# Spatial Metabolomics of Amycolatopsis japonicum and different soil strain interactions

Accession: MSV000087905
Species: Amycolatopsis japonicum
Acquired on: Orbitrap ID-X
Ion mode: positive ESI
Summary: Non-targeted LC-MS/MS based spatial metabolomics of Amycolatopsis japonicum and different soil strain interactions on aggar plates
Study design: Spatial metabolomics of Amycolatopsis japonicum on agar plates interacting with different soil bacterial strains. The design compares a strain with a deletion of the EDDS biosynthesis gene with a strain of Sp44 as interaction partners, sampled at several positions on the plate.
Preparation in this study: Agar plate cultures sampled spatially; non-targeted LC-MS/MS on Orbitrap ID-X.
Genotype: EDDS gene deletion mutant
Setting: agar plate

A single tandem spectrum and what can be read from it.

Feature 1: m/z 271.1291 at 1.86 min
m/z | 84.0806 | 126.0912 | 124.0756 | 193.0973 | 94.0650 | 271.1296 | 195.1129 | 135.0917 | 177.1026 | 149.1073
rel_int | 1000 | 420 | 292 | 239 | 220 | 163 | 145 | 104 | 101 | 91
Ion formula C12H19N2O5+; adduct and structure open. (p = 0.97).
Fragment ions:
- 271.1296: C12H19N2O5+ precursor
- 195.1129: C10H15N2O2+ (C2H4O3 lost)
- 193.0973: C10H13N2O2+ (C2H6O3 lost)
- 177.1026: C10H13N2O+ (C2H6O4 lost)
- 149.1073: C9H13N2+
- 135.0917: C8H11N2+
- 126.0912: C7H12NO+
- 124.0756: C7H10NO+
- 94.0650: C6H8N+
- 84.0806: C5H10N+
